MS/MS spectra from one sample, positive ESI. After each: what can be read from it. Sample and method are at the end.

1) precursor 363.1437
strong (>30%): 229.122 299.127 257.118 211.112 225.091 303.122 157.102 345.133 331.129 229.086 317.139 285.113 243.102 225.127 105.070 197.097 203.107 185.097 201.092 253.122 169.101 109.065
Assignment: Composition C19H23O7+; not identified further. Confidence 1.00. It comes off at 410 s.
Peaks:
345.133: C19H21O6+ (loss of H2O)
317.139: C18H21O5+ (loss of CH2O2)
303.122: C17H19O5+ (loss of C2H4O2)
299.127: C18H19O4+ (loss of CH2O2 + H2O)
285.113: C17H17O4+ (loss of C2H6O3)
257.118: C16H17O3+ (loss of C3H6O4)
253.122: C17H17O2+ (loss of C2H6O5)
243.102: C15H15O3+ (loss of C4H8O4)
229.122: C15H17O2+ (loss of C4H6O5)
229.086: C14H13O3+ (loss of C5H10O4)
225.127: C16H17O+ (loss of C3H6O6)
225.091: C15H13O2+ (loss of C4H10O5)
211.112: C15H15O+ (loss of C4H8O6)
203.107: C13H15O2+ (loss of C6H8O5)
201.092: C13H13O2+ (loss of C6H10O5)
197.097: C14H13O+ (loss of C5H10O6)
185.097: C13H13O+ (loss of C6H10O6)
169.101: C13H13+ (loss of C6H10O7)
157.102: C12H13+
109.065: C7H9O+
105.070: C8H9+

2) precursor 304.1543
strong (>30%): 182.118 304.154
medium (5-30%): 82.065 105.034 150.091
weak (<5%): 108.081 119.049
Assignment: [M+H]+ of Cocaine (C17H21NO4); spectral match. COC(=O)C1C(OC(=O)c2ccccc2)CC2CCC1N2C. It comes off at 420 s.
Peaks:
304.154: precursor
182.118: C10H16NO2+ from *C1CC2CCC(C1C(=O)OC)N2C
150.091: C9H12NO+ (loss of C8H10O3)
119.049: C8H7O+ (loss of C9H15NO3)
108.081: C7H10N+ (loss of C10H12O4)
105.034: C7H5O+ benzoyl
82.065: C5H8N+

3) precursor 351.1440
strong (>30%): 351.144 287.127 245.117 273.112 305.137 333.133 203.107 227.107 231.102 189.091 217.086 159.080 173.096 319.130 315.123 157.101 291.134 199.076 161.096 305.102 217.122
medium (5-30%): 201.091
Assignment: Likely formula C18H22O7 ([M+H]+, ion C18H23O7+). Confidence 0.93. It comes off at 421 s.
Peaks:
351.144: precursor
333.133: C18H21O6+ (loss of H2O)
315.123: C18H19O5+ (loss of 2 H2O)
305.102: C16H17O6+ (loss of C2H6O)
287.127: C17H19O4+ (loss of CH2O2 + H2O)
273.112: C16H17O4+ (loss of C2H6O3)
245.117: C15H17O3+ (loss of C3H6O4)
231.102: C14H15O3+ (loss of C4H8O4)
227.107: C15H15O2+ (loss of C3H8O5)
217.122: C14H17O2+ (loss of C4H6O5)
217.086: C13H13O3+ (loss of C5H10O4)
203.107: C13H15O2+ (loss of C5H8O5)
201.091: C13H13O2+ (loss of C5H10O5)
199.076: C13H11O2+ (loss of C5H12O5)
189.091: C12H13O2+ (loss of C6H10O5)
173.096: C12H13O+ (loss of C6H10O6)
161.096: C11H13O+ (loss of C7H10O6)
159.080: C11H11O+ (loss of C7H12O6)
157.101: C12H13+ (loss of C6H10O7)

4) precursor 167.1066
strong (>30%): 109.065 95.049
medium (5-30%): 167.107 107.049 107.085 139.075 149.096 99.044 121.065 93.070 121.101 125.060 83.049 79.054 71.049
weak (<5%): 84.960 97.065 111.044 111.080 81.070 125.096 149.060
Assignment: Composition C10H15O2+; not identified further. Confidence 1.00. It comes off at 421 s.
Peaks:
167.107: precursor
149.096: C10H13O+ (loss of H2O)
139.075: C8H11O2+ (loss of C2H4)
125.060: C7H9O2+ (loss of C3H6)
121.101: C9H13+ (loss of CH2O2)
121.065: C8H9O+ (loss of C2H6O)
111.080: C7H11O+ (loss of C3H4O)
111.044: C6H7O2+ (loss of C4H8)
109.065: C7H9O+ (loss of C3H6O)
107.085: C8H11+ (loss of C2H4O2)
107.049: C7H7O+ (loss of C3H8O)
99.044: C5H7O2+ (loss of C5H8)
97.065: C6H9O+ (loss of C4H6O)
95.049: C6H7O+ (loss of C4H8O)
93.070: C7H9+ (loss of C3H6O2)
83.049: C5H7O+ (loss of C5H8O)
81.070: C6H9+ (loss of C4H6O2)
79.054: C6H7+ (loss of C4H8O2)
71.049: C4H7O+ (loss of C6H8O)

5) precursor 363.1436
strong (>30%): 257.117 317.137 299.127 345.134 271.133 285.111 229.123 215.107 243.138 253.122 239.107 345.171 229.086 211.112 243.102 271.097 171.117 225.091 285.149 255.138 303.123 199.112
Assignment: Likely formula C19H22O7 ([M+H]+, ion C19H23O7+). Confidence 0.90. It comes off at 423 s.
Peaks:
345.134: C19H21O6+ (loss of H2O)
303.123: C17H19O5+ (loss of C2H4O2)
299.127: C18H19O4+ (loss of CH2O2 + H2O)
285.149: C18H21O3+ (loss of CH2O4)
285.111: C17H17O4+ (loss of C2H6O3)
271.133: C17H19O3+ (loss of C2H4O4)
271.097: C16H15O4+ (loss of C3H8O3)
257.117: C16H17O3+ (loss of C3H6O4)
255.138: C17H19O2+ (loss of C2H4O5)
253.122: C17H17O2+ (loss of C2H6O5)
243.138: C16H19O2+ (loss of C3H4O5)
243.102: C15H15O3+ (loss of C4H8O4)
239.107: C16H15O2+ (loss of C3H8O5)
229.123: C15H17O2+ (loss of C4H6O5)
229.086: C14H13O3+ (loss of C5H10O4)
225.091: C15H13O2+ (loss of C4H10O5)
215.107: C14H15O2+ (loss of C5H8O5)
211.112: C15H15O+ (loss of C4H8O6)
199.112: C14H15O+ (loss of C5H8O6)
171.117: C13H15+ (loss of C6H8O7)
Chance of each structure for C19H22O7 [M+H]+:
Nagilactone C, CC(C)c1oc(=O)cc2c1C(O)C1OC(=O)C3(C)C(O)C4OC4C2(C)C13 0.12
none of these 0.88

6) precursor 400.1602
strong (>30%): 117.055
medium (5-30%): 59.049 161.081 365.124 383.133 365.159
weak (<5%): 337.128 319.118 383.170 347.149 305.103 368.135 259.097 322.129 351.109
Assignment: Best ion formula, uncertain: C18H26NO9+. Confidence 0.86. It comes off at 426 s.
Peaks:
383.133: C18H23O9+ (loss of NH3)
365.124: C18H21O8+ (loss of H2O + NH3)
337.128: C17H21O7+ (loss of CH5NO2)
161.081: C7H13O4+
117.055: C5H9O3+
59.049: C3H7O+

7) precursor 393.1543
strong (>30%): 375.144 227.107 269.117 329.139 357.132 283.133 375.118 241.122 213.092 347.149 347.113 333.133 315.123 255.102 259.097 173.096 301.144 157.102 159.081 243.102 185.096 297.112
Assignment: Likely formula C20H24O8 ([M+H]+, ion C20H25O8+). Confidence 0.88. It comes off at 427 s.
Peaks:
375.144: C20H23O7+ (loss of H2O)
347.149: C19H23O6+ (loss of CH2O2)
347.113: C18H19O7+ (loss of C2H6O)
333.133: C18H21O6+ (loss of C2H4O2)
329.139: C19H21O5+ (loss of CH2O2 + H2O)
315.123: C18H19O5+ (loss of C2H6O3)
301.144: C18H21O4+ (loss of C2H4O4)
297.112: C18H17O4+ (loss of C2H8O4)
283.133: C18H19O3+ (loss of C2H6O5)
269.117: C17H17O3+ (loss of C3H8O5)
259.097: C15H15O4+ (loss of C5H10O4)
255.102: C16H15O3+ (loss of C4H10O5)
243.102: C15H15O3+ (loss of C5H10O5)
241.122: C16H17O2+ (loss of C4H8O6)
227.107: C15H15O2+ (loss of C5H10O6)
213.092: C14H13O2+ (loss of C6H12O6)
185.096: C13H13O+
173.096: C12H13O+
159.081: C11H11O+
157.102: C12H13+
Chance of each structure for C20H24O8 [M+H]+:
CC1C(=O)OC2CC34C5CC(C(C)(C)C)C36CC(=O)OC6OC4(C(=O)O5)C21O 0.19
CC1C(=O)OC2C1C13OC4OC(=O)CC45C(C(C)(C)C)CC(OC1=O)C35C2O 0.10
CC1C(=O)OC2CC34C5CC(C(C)(C)C)C36C(OC(=O)C6O)OC4(C(=O)O5)C21 0.10
CC1C(C)C23C(OC(=O)C2O)OC24C(=O)OC1C32C(C)C1OC(=O)C(C)C14C 0.07
none of these 0.54

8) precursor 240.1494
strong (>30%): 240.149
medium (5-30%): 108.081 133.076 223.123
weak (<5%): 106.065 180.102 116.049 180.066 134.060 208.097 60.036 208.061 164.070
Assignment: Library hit: Ditolylguanidine; C15H17N3; [M+H]+; c1(C)ccccc1NC(=N)Nc1ccccc1C. It comes off at 431 s.
Peaks:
240.149: precursor
223.123: C15H15N2+ (loss of NH3)
133.076: C8H9N2+ from *C(=N)Nc1ccccc1C
116.049: C8H6N+ (loss of C7H12N2)
108.081: C7H10N+ from *Nc1ccccc1C
106.065: C7H8N+ from *Nc1ccccc1C

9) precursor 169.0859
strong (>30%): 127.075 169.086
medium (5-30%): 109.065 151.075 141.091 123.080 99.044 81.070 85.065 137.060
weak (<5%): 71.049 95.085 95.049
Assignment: Likely formula C9H12O3 ([M+H]+, ion C9H13O3+). Confidence 0.92. It comes off at 434 s.
Peaks:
169.086: precursor
151.075: C9H11O2+ (loss of H2O)
141.091: C8H13O2+ (loss of CO)
137.060: C8H9O2+ (loss of CH4O)
127.075: C7H11O2+ (loss of C2H2O)
123.080: C8H11O+ (loss of CH2O2)
109.065: C7H9O+ (loss of C2H4O2)
99.044: C5H7O2+ (loss of C4H6O)
85.065: C5H9O+ (loss of C4H4O2)
81.070: C6H9+ (loss of C3H4O3)
71.049: C4H7O+ (loss of C5H6O2)
Chance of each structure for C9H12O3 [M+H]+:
3-methyl-4,7-dioxooct-2-enal, CC(=O)CCC(=O)C(C)=CC=O 0.06
3-acetyl-4-methylhex-3-ene-2,5-dione, CC(=O)C(C)=C(C(C)=O)C(C)=O 0.05
4-acetylhept-3-ene-2,6-dione, CC(=O)C=C(CC(C)=O)C(C)=O 0.04
CC(=O)C1=C(C)OC2OCCC12 0.04
none of these 0.81

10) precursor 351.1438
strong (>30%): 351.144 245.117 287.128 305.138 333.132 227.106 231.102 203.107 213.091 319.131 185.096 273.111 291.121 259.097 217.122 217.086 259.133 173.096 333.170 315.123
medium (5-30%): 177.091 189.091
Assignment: Likely formula C18H22O7 ([M+H]+, ion C18H23O7+). Confidence 0.83. It comes off at 435 s.
Peaks:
351.144: precursor
315.123: C18H19O5+ (loss of 2 H2O)
305.138: C17H21O5+ (loss of CH2O2)
287.128: C17H19O4+ (loss of CH2O2 + H2O)
273.111: C16H17O4+ (loss of C2H6O3)
259.133: C16H19O3+ (loss of C2H4O4)
259.097: C15H15O4+ (loss of C3H8O3)
245.117: C15H17O3+ (loss of C3H6O4)
231.102: C14H15O3+ (loss of C4H8O4)
227.106: C15H15O2+ (loss of C3H8O5)
217.122: C14H17O2+ (loss of C4H6O5)
217.086: C13H13O3+ (loss of C5H10O4)
213.091: C14H13O2+ (loss of C4H10O5)
203.107: C13H15O2+ (loss of C5H8O5)
189.091: C12H13O2+ (loss of C6H10O5)
185.096: C13H13O+ (loss of C5H10O6)
177.091: C11H13O2+ (loss of C7H10O5)
173.096: C12H13O+ (loss of C6H10O6)
Chance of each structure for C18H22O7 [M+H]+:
CC1C(=O)OC2CC34C5CC(C(C)(C)C)C3C(=O)OC4(C(=O)O5)C21O 0.06
CCc1oc(=O)cc2c1CC1OC(=O)C3(C)C(O)C(O)C(O)C2(C)C13 0.04
CC(O)C1OC(=O)C=C2C3(C)C(O)CCC4(C)C(=O)OC(C43)C3OC213 0.04
CC(C)C1OC(=O)C2=C1C(O)C1OC(=O)C3(C)C(O)C4OC4C2(C)C13 0.03
none of these 0.83

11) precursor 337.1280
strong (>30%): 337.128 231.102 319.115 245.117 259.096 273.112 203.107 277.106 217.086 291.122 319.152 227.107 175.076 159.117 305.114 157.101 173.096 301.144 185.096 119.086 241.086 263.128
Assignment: Composition C17H21O7+; not identified further. Confidence 0.99. It comes off at 436 s.
Peaks:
337.128: precursor
291.122: C16H19O5+ (loss of CH2O2)
273.112: C16H17O4+ (loss of CH2O2 + H2O)
263.128: C15H19O4+ (loss of C2H2O3)
259.096: C15H15O4+ (loss of C2H6O3)
245.117: C15H17O3+ (loss of C2H4O4)
241.086: C15H13O3+ (loss of C2H8O4)
231.102: C14H15O3+ (loss of C3H6O4)
227.107: C15H15O2+ (loss of C2H6O5)
217.086: C13H13O3+ (loss of C4H8O4)
203.107: C13H15O2+ (loss of C4H6O5)
185.096: C13H13O+ (loss of C4H8O6)
175.076: C11H11O2+ (loss of C6H10O5)
173.096: C12H13O+ (loss of C5H8O6)
159.117: C12H15+ (loss of C5H6O7)
157.101: C12H13+ (loss of C5H8O7)
119.086: C9H11+

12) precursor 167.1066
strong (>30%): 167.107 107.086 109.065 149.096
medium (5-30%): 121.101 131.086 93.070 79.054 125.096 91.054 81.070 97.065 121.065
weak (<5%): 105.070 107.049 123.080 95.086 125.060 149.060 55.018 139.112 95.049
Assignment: Composition C10H15O2+; not identified further. Confidence 1.00. It comes off at 440 s.
Peaks:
167.107: precursor
149.096: C10H13O+ (loss of H2O)
131.086: C10H11+ (loss of 2 H2O)
125.096: C8H13O+ (loss of C2H2O)
123.080: C8H11O+ (loss of C2H4O)
121.101: C9H13+ (loss of CH2O2)
121.065: C8H9O+ (loss of C2H6O)
109.065: C7H9O+ (loss of C3H6O)
107.086: C8H11+ (loss of C2H4O2)
107.049: C7H7O+ (loss of C3H8O)
105.070: C8H9+ (loss of C2H6O2)
97.065: C6H9O+ (loss of C4H6O)
95.086: C7H11+ (loss of C3H4O2)
93.070: C7H9+ (loss of C3H6O2)
91.054: C7H7+ (loss of C3H8O2)
81.070: C6H9+ (loss of C4H6O2)
79.054: C6H7+ (loss of C4H8O2)

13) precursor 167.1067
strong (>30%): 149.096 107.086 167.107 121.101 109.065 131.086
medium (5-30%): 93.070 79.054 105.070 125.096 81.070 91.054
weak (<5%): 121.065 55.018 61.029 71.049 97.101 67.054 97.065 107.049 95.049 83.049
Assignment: Composition C10H15O2+; not identified further. May be an in-source fragment. Confidence 1.00. It comes off at 447 s.
Peaks:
167.107: precursor
149.096: C10H13O+ (loss of H2O)
131.086: C10H11+ (loss of 2 H2O)
125.096: C8H13O+ (loss of C2H2O)
121.101: C9H13+ (loss of CH2O2)
109.065: C7H9O+ (loss of C3H6O)
107.086: C8H11+ (loss of C2H4O2)
105.070: C8H9+ (loss of C2H6O2)
93.070: C7H9+ (loss of C3H6O2)
91.054: C7H7+ (loss of C3H8O2)
81.070: C6H9+ (loss of C4H6O2)
79.054: C6H7+ (loss of C4H8O2)

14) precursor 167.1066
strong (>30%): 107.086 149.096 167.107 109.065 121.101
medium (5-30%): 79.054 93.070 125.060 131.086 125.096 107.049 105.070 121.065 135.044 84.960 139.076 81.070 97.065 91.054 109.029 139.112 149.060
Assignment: Composition C10H15O2+; not identified further. May be an in-source fragment. Confidence 1.00. It comes off at 453 s.
Peaks:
167.107: precursor
149.096: C10H13O+ (loss of H2O)
139.112: C9H15O+ (loss of CO)
139.076: C8H11O2+ (loss of C2H4)
131.086: C10H11+ (loss of 2 H2O)
125.096: C8H13O+ (loss of C2H2O)
125.060: C7H9O2+ (loss of C3H6)
121.101: C9H13+ (loss of CH2O2)
121.065: C8H9O+ (loss of C2H6O)
109.065: C7H9O+ (loss of C3H6O)
109.029: C6H5O2+ (loss of C4H10)
107.086: C8H11+ (loss of C2H4O2)
107.049: C7H7O+ (loss of C3H8O)
105.070: C8H9+ (loss of C2H6O2)
97.065: C6H9O+ (loss of C4H6O)
93.070: C7H9+ (loss of C3H6O2)
91.054: C7H7+ (loss of C3H8O2)
81.070: C6H9+ (loss of C4H6O2)
79.054: C6H7+ (loss of C4H8O2)

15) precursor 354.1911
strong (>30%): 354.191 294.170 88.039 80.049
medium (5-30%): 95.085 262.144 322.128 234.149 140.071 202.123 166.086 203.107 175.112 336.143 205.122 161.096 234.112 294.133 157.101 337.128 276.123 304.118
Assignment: Likely formula C18H27NO6 ([M+H]+, ion C18H28NO6+). Confidence 0.93. It comes off at 456 s.
Peaks:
354.191: precursor
294.170: C16H24NO4+ (loss of C2H4O2)
294.133: C15H20NO5+ (loss of C3H8O)
276.123: C15H18NO4+ (loss of C3H10O2)
262.144: C15H20NO3+ (loss of C3H8O3)
234.149: C14H20NO2+ (loss of C4H8O4)
234.112: C13H16NO3+ (loss of C5H12O3)
205.122: C13H17O2+ (loss of C5H11NO4)
203.107: C13H15O2+ (loss of C5H13NO4)
202.123: C13H16NO+ (loss of C5H12O5)
175.112: C12H15O+ (loss of C6H13NO5)
166.086: C9H12NO2+ (loss of C9H16O4)
161.096: C11H13O+ (loss of C7H15NO5)
157.101: C12H13+ (loss of C6H15NO6)
140.071: C7H10NO2+
95.085: C7H11+
88.039: C3H6NO2+
80.049: C5H6N+
Chance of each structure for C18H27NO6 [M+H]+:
COC(=O)CC1C(C(C)=CC=CC(C)C(=O)OC)CNC1C(=O)OC (in silico) 0.14
none of these 0.86

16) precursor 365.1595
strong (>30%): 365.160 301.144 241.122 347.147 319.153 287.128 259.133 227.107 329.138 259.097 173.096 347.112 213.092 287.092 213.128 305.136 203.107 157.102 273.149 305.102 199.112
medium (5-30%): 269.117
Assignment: Likely formula C19H24O7 ([M+H]+, ion C19H25O7+). Confidence 0.93. It comes off at 457 s.
Peaks:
365.160: precursor
329.138: C19H21O5+ (loss of 2 H2O)
305.102: C16H17O6+ (loss of C3H8O)
301.144: C18H21O4+ (loss of CH2O2 + H2O)
287.128: C17H19O4+ (loss of C2H6O3)
287.092: C16H15O5+ (loss of C3H10O2)
273.149: C17H21O3+ (loss of C2H4O4)
269.117: C17H17O3+ (loss of C2H8O4)
259.133: C16H19O3+ (loss of C3H6O4)
259.097: C15H15O4+ (loss of C4H10O3)
241.122: C16H17O2+ (loss of C3H8O5)
227.107: C15H15O2+ (loss of C4H10O5)
213.128: C15H17O+ (loss of C4H8O6)
213.092: C14H13O2+ (loss of C5H12O5)
203.107: C13H15O2+ (loss of C6H10O5)
199.112: C14H15O+ (loss of C5H10O6)
173.096: C12H13O+ (loss of C7H12O6)
157.102: C12H13+

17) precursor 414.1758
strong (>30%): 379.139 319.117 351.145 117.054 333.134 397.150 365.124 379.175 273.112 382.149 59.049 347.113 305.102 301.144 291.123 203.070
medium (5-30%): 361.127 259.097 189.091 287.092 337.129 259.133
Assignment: Composition C19H28NO9+; not identified further. Confidence 0.97. It comes off at 461 s.
Peaks:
397.150: C19H25O9+ (loss of NH3)
382.149: C18H24NO8+ (loss of CH4O)
379.139: C19H23O8+ (loss of H2O + NH3)
365.124: C18H21O8+ (loss of CH7NO)
361.127: C19H21O7+ (loss of 2 H2O + NH3)
351.145: C18H23O7+ (loss of CH5NO2)
347.113: C18H19O7+ (loss of CH9NO2)
337.129: C17H21O7+ (loss of C2H7NO2)
333.134: C18H21O6+ (loss of CH7NO3)
319.117: C17H19O6+ (loss of C2H9NO3)
305.102: C16H17O6+ (loss of C3H11NO3)
301.144: C18H21O4+ (loss of CH7NO5)
291.123: C16H19O5+ (loss of C3H9NO4)
287.092: C16H15O5+ (loss of C3H13NO4)
273.112: C16H17O4+ (loss of C3H11NO5)
259.133: C16H19O3+ (loss of C3H9NO6)
203.070: C12H11O3+
189.091: C12H13O2+
117.054: C5H9O3+
59.049: C3H7O+

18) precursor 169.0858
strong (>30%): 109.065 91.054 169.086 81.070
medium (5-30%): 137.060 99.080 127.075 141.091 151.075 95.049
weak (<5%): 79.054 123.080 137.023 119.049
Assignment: Composition C9H13O3+; not identified further. Confidence 1.00. It comes off at 461 s.
Peaks:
169.086: precursor
151.075: C9H11O2+ (loss of H2O)
141.091: C8H13O2+ (loss of CO)
137.060: C8H9O2+ (loss of CH4O)
127.075: C7H11O2+ (loss of C2H2O)
123.080: C8H11O+ (loss of CH2O2)
109.065: C7H9O+ (loss of C2H4O2)
99.080: C6H11O+ (loss of C3H2O2)
95.049: C6H7O+ (loss of C3H6O2)
91.054: C7H7+ (loss of C2H6O3)
81.070: C6H9+ (loss of C3H4O3)
79.054: C6H7+ (loss of C3H6O3)

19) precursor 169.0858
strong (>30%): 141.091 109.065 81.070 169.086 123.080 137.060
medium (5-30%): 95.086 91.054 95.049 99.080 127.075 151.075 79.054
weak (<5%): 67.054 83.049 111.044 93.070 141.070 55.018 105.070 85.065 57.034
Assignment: Composition C9H13O3+; not identified further. Confidence 1.00. It comes off at 468 s.
Peaks:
169.086: precursor
151.075: C9H11O2+ (loss of H2O)
141.091: C8H13O2+ (loss of CO)
137.060: C8H9O2+ (loss of CH4O)
127.075: C7H11O2+ (loss of C2H2O)
123.080: C8H11O+ (loss of CH2O2)
111.044: C6H7O2+ (loss of C3H6O)
109.065: C7H9O+ (loss of C2H4O2)
99.080: C6H11O+ (loss of C3H2O2)
95.086: C7H11+ (loss of C2H2O3)
95.049: C6H7O+ (loss of C3H6O2)
91.054: C7H7+ (loss of C2H6O3)
83.049: C5H7O+ (loss of C4H6O2)
81.070: C6H9+ (loss of C3H4O3)
79.054: C6H7+ (loss of C3H6O3)
67.054: C5H7+ (loss of C4H6O3)

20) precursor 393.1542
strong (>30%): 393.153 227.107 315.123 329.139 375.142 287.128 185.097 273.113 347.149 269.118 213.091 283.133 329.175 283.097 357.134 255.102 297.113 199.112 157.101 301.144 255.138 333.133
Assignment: Likely formula C20H24O8 ([M+H]+, ion C20H25O8+). Confidence 0.87. It comes off at 475 s.
Peaks:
393.153: precursor
357.134: C20H21O6+ (loss of 2 H2O)
347.149: C19H23O6+ (loss of CH2O2)
333.133: C18H21O6+ (loss of C2H4O2)
329.139: C19H21O5+ (loss of CH2O2 + H2O)
315.123: C18H19O5+ (loss of C2H6O3)
301.144: C18H21O4+ (loss of C2H4O4)
297.113: C18H17O4+ (loss of C2H8O4)
287.128: C17H19O4+ (loss of C3H6O4)
283.133: C18H19O3+ (loss of C2H6O5)
283.097: C17H15O4+ (loss of C3H10O4)
273.113: C16H17O4+ (loss of C4H8O4)
269.118: C17H17O3+ (loss of C3H8O5)
255.138: C17H19O2+ (loss of C3H6O6)
255.102: C16H15O3+ (loss of C4H10O5)
227.107: C15H15O2+ (loss of C5H10O6)
213.091: C14H13O2+ (loss of C6H12O6)
199.112: C14H15O+ (loss of C6H10O7)
185.097: C13H13O+
157.101: C12H13+

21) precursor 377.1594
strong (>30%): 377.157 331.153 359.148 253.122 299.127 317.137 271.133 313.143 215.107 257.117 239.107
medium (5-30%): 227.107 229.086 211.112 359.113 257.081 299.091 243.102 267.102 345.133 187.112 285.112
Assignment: Composition C20H25O7+; not identified further. Confidence 0.99. It comes off at 476 s.
Peaks:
377.157: precursor
359.148: C20H23O6+ (loss of H2O)
345.133: C19H21O6+ (loss of CH4O)
331.153: C19H23O5+ (loss of CH2O2)
313.143: C19H21O4+ (loss of CH2O2 + H2O)
299.127: C18H19O4+ (loss of C2H6O3)
299.091: C17H15O5+ (loss of C3H10O2)
285.112: C17H17O4+ (loss of C3H8O3)
271.133: C17H19O3+ (loss of C3H6O4)
267.102: C17H15O3+ (loss of C3H10O4)
257.117: C16H17O3+ (loss of C4H8O4)
257.081: C15H13O4+ (loss of C5H12O3)
253.122: C17H17O2+ (loss of C3H8O5)
243.102: C15H15O3+ (loss of C5H10O4)
239.107: C16H15O2+ (loss of C4H10O5)
229.086: C14H13O3+ (loss of C6H12O4)
227.107: C15H15O2+ (loss of C5H10O5)
215.107: C14H15O2+ (loss of C6H10O5)
211.112: C15H15O+ (loss of C5H10O6)
187.112: C13H15O+ (loss of C7H10O6)

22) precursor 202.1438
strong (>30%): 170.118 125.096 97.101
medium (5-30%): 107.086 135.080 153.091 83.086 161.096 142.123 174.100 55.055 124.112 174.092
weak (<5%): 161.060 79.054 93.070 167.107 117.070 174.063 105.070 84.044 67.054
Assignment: Likely formula C10H19NO3 ([M+H]+, ion C10H20NO3+). Confidence 0.97. It comes off at 479 s.
Peaks:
170.118: C9H16NO2+ (loss of CH4O)
153.091: C9H13O2+ (loss of CH7NO)
142.123: C8H16NO+ (loss of C2H4O2)
135.080: C9H11O+ (loss of CH9NO2)
125.096: C8H13O+ (loss of C2H7NO2)
124.112: C8H14N+ (loss of C2H6O3)
107.086: C8H11+ (loss of C2H9NO3)
97.101: C7H13+ (loss of C3H7NO3)
83.086: C6H11+ (loss of C4H9NO3)
55.055: C4H7+ (loss of C6H13NO3)
Chance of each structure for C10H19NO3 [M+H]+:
methyl 9-amino-9-oxononanoate, COC(=O)CCCCCCCC(N)=O 0.42
10-amino-10-oxodecanoic acid, NC(=O)CCCCCCCCC(=O)O 0.03
8-amino-3,6-dimethyl-8-oxooctanoic acid, CC(CCC(C)CC(=O)O)CC(N)=O 0.03
none of these 0.52

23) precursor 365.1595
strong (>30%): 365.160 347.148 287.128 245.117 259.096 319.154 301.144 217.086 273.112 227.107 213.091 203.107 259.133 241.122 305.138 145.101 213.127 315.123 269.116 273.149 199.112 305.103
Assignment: Likely formula C19H24O7 ([M+H]+, ion C19H25O7+). Confidence 0.85. It comes off at 485 s.
Peaks:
365.160: precursor
347.148: C19H23O6+ (loss of H2O)
319.154: C18H23O5+ (loss of CH2O2)
315.123: C18H19O5+ (loss of CH6O2)
305.138: C17H21O5+ (loss of C2H4O2)
305.103: C16H17O6+ (loss of C3H8O)
301.144: C18H21O4+ (loss of CH2O2 + H2O)
287.128: C17H19O4+ (loss of C2H6O3)
273.149: C17H21O3+ (loss of C2H4O4)
273.112: C16H17O4+ (loss of C3H8O3)
259.133: C16H19O3+ (loss of C3H6O4)
259.096: C15H15O4+ (loss of C4H10O3)
245.117: C15H17O3+ (loss of C4H8O4)
241.122: C16H17O2+ (loss of C3H8O5)
227.107: C15H15O2+ (loss of C4H10O5)
217.086: C13H13O3+ (loss of C6H12O4)
213.127: C15H17O+ (loss of C4H8O6)
213.091: C14H13O2+ (loss of C5H12O5)
203.107: C13H15O2+ (loss of C6H10O5)
199.112: C14H15O+ (loss of C5H10O6)
145.101: C11H13+

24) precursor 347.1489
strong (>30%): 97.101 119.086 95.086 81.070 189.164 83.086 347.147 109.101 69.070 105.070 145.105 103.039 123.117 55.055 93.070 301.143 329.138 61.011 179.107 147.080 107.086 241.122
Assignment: Composition C19H23O6+; not identified further. Confidence 1.00. It comes off at 488 s.
Peaks:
347.147: precursor
329.138: C19H21O5+ (loss of H2O)
301.143: C18H21O4+ (loss of CH2O2)
241.122: C16H17O2+ (loss of C3H6O4)
179.107: C11H15O2+ (loss of C8H8O4)
147.080: C10H11O+
123.117: C9H15+
119.086: C9H11+
109.101: C8H13+
107.086: C8H11+
105.070: C8H9+
103.039: C4H7O3+
97.101: C7H13+
95.086: C7H11+
93.070: C7H9+
83.086: C6H11+
81.070: C6H9+
69.070: C5H9+
55.055: C4H7+

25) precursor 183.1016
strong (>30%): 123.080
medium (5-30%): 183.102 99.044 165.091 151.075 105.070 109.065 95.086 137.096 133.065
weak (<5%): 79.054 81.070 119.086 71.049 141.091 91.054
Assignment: Composition C10H15O3+; not identified further. Confidence 1.00. It comes off at 489 s.
Peaks:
183.102: precursor
165.091: C10H13O2+ (loss of H2O)
151.075: C9H11O2+ (loss of CH4O)
137.096: C9H13O+ (loss of CH2O2)
133.065: C9H9O+ (loss of CH6O2)
123.080: C8H11O+ (loss of C2H4O2)
109.065: C7H9O+ (loss of C3H6O2)
105.070: C8H9+ (loss of C2H6O3)
99.044: C5H7O2+ (loss of C5H8O)
95.086: C7H11+ (loss of C3H4O3)
81.070: C6H9+ (loss of C4H6O3)
79.054: C6H7+ (loss of C4H8O3)

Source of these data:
Listed for the study as a whole: Synechococcus, environmental samples
Acquired on: Q Exactive
Preparation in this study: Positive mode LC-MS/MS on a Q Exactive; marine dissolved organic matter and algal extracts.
Method: positive mode MS/MS, Q Exactive
Project: DOM Interlab-LCMS 2021 - lab22
